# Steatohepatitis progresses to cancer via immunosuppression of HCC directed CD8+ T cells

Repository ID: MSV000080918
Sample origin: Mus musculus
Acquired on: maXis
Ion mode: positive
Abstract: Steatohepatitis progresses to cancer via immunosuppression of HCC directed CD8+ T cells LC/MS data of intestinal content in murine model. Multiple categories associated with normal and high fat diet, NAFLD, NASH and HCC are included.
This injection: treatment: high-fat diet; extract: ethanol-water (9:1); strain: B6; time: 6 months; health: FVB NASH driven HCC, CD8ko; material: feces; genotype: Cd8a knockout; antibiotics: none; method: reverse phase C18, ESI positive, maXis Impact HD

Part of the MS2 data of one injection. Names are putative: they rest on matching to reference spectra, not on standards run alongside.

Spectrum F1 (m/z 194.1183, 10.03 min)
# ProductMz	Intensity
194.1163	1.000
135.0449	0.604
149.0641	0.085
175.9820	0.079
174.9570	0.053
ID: The ion is C11H16NO2+. (p = 0.98).
Peak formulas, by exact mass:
- 135.0449 = C8H7O2+
- 194.1163 = C11H16NO2+ precursor

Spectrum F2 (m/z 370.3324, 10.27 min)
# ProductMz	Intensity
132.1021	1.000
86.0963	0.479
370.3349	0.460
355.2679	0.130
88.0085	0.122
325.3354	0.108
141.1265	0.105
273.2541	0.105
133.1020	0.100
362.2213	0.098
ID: The ion is C22H44NO3+. (p = 0.99).
Peak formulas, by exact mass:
- 86.0963 = C5H12N+
- 132.1021 = C6H14NO2+
- 133.1020 = C10H13+
- 141.1265 = C9H17O+
- 370.3349 = C22H44NO3+ precursor

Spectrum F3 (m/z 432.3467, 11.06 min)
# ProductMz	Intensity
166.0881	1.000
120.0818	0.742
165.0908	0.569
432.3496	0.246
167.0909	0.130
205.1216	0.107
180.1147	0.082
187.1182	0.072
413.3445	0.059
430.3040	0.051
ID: N-Stearoyl phenylalanine, CCCCCCCCCCCCCCCCCC(=O)NC(Cc1ccccc1)C(=O)O or a close isomer (C27H45NO3, [M+H]+). Class: Carboxylic acids and derivatives. (p = 0.93).
Peak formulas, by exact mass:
- 120.0818 = C8H10N+
- 165.0908 = C10H13O2+
- 166.0881 = C9H12NO2+
- 205.1216 = C13H17O2+
- 432.3496 = C27H46NO3+ precursor
Candidates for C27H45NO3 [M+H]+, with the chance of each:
- N-Stearoyl phenylalanine, CCCCCCCCCCCCCCCCCC(=O)NC(Cc1ccccc1)C(=O)O, p=0.93
- other, p=0.07

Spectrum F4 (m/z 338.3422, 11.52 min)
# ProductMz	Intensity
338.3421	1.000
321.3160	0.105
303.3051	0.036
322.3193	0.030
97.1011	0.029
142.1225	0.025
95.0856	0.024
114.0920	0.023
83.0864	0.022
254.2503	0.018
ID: FA 22:1 amide, C22H43NO, [M+H]+ (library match). The chain is known only by its carbons and double bonds. Belongs to fatty acid amide.
Peak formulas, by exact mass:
- 83.0864 = C6H11+
- 95.0856 = C7H11+
- 97.1011 = C7H13+
- 114.0920 = C6H12NO+
- 142.1225 = C8H16NO+
- 254.2503 = C16H32NO+
- 303.3051 = C22H39+
- 321.3160 = C22H41O+
- 338.3421 = C22H44NO+ precursor

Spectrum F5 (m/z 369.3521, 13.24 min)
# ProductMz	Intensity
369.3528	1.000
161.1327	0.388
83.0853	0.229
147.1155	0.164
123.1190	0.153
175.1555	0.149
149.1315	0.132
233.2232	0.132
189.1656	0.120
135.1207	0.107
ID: The ion is C27H45+. (p = 0.95).
Peak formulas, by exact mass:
- 83.0853 = C6H11+
- 123.1190 = C9H15+
- 149.1315 = C11H17+
- 161.1327 = C12H17+
- 189.1656 = C14H21+
- 369.3528 = C27H45+ precursor
Candidates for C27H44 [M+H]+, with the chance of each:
- CC(C)CCCC(C)C1CCC2C3C=CC4=CCCCC4(C)C3CCC12C, p=0.14
- Cholesta-3,5-diene, CC(C)CCCC(C)C1CCC2C3CC=C4C=CCCC4(C)C3CCC12C, p=0.13
- CC(C)=CCCC(C)C1CCC2C3CC=C4CCCCC4(C)C3CCC12C, p=0.09
- CC(CCCC1CC1)C1CCC2C3CC=C4CCCCC4(C)C3CCC12C, p=0.05
- CC(CC1CCCC1)C1CCC2C3CC=C4CCCCC4(C)C3CCC12C, p=0.03
- other, p=0.56

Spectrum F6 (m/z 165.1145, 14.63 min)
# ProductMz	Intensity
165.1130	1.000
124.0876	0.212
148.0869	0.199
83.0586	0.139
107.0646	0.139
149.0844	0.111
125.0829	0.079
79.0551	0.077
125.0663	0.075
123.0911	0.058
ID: The ion is C8H13N4+. (p = 1.00).
Peak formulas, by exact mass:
- 79.0551 = C6H7+
- 123.0911 = C7H11N2+
- 124.0876 = C6H10N3+
- 125.0829 = C5H9N4+
- 148.0869 = C8H10N3+
- 149.0844 = C7H9N4+
- 165.1130 = C8H13N4+ precursor
